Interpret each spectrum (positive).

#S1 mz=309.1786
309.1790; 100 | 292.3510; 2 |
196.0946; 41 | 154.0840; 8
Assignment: Composition C14H26N2NaO4+; not identified further. Confidence 0.98. Eluted at 3.0 min.
Peaks: m/z 154.0840 C6H13NNaO2+ | m/z 196.0946 C8H15NNaO3+ | m/z 309.1790 C14H26N2NaO4+ precursor

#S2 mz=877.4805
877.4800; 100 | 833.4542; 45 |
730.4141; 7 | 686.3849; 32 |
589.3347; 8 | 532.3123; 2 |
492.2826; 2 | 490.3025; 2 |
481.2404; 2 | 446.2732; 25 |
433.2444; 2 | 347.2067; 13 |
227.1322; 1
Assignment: Likely formula C43H66N8O10 ([M+Na]+, ion C43H66N8NaO10+). Confidence 0.94. Eluted at 3.0 min.
Chance of each structure for C43H66N8O10 [M+Na]+: 48% CC(C)C(NC(=O)C(NC(=O)C1CCCN1C(=O)C(N)C(C)O)C(C)C)C(=O)NC(C(=O)N1CCCC1C(=O)N1CCCC1C(=O)NC(Cc1ccccc1)C(=O)O)C(C)C | 52% none of these

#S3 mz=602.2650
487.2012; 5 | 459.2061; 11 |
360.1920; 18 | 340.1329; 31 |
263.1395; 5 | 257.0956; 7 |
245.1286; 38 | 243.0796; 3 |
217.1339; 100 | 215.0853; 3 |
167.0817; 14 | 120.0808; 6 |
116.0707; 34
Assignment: Likely formula C29H39N5O7S ([M+H]+, ion C29H40N5O7S+). Confidence 1.00. Eluted at 3.0 min.
Peaks: m/z 116.0707 C5H10NO2+ | m/z 120.0808 C8H10N+ | m/z 167.0817 C8H11N2O2+ | m/z 217.1339 C13H17N2O+ | m/z 245.1286 C14H17N2O2+ | m/z 263.1395 C14H19N2O3+ | m/z 340.1329 C15H22N3O4S+ | m/z 459.2061 C23H31N4O4S+ | m/z 487.2012 C24H31N4O5S+
Chance of each structure for C29H39N5O7S [M+H]+: 22% CSCCC(NC(=O)C1CCC(=O)N1)C(=O)N1CCCC1C(=O)NC(Cc1ccccc1)C(=O)N1CCCC1C(=O)O (in silico) | 78% none of these

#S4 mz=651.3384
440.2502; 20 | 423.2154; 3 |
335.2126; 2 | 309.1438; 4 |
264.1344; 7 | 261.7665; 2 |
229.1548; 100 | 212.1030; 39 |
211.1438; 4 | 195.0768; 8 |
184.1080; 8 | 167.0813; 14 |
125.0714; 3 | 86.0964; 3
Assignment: Likely formula C30H46N6O10 ([M+H]+, ion C30H47N6O10+). Confidence 0.96. Eluted at 3.0 min.
Peaks: m/z 167.0813 C8H11N2O2+ | m/z 184.1080 C8H14N3O2+ | m/z 195.0768 C9H11N2O3+ | m/z 212.1030 C9H14N3O3+ | m/z 229.1548 C11H21N2O3+ | m/z 264.1344 C13H18N3O3+

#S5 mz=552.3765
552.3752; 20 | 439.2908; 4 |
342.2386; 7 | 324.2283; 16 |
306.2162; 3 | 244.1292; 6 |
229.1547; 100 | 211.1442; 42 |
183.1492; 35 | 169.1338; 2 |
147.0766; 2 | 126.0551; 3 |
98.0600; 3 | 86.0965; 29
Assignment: Likely formula C28H49N5O6 ([M+H]+, ion C28H50N5O6+). Class: Carboxylic acids and derivatives. Confidence 1.00. Eluted at 3.1 min.
Peaks: m/z 86.0965 C5H12N+ | m/z 183.1492 C10H19N2O+ | m/z 211.1442 C11H19N2O2+ | m/z 229.1547 C11H21N2O3+ | m/z 244.1292 C10H18N3O4+ | m/z 324.2283 C17H30N3O3+ | m/z 342.2386 C17H32N3O4+ | m/z 439.2908 C22H39N4O5+ | m/z 552.3752 C28H50N5O6+ precursor
Chance of each structure for C28H49N5O6 [M+H]+: 33% CC(C)CC(N)C(=O)N1CCCC1C(=O)NC(CC(C)C)C(=O)N1CCCC1C(=O)NC(CC(C)C)C(=O)O | 10% CCC(C)C(N)C(=O)N1CCCC1C(=O)NC(C(=O)N1CCCC1C(=O)NC(C(=O)O)C(C)CC)C(C)CC (in silico) | 57% none of these

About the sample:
Source: Bacillus
Acquired on: Q Exactive
Study design: Bacillus strain 6639 was grown on solid medium at two temperatures, 30 C and 37 C, to compare its metabolite profiles. Uninoculated medium runs serve as controls.
Sample: strain: 6639; medium: M solid medium; setting: 30 C incubation
Title: Bacillus 6639
Tags: Bacillus 6639
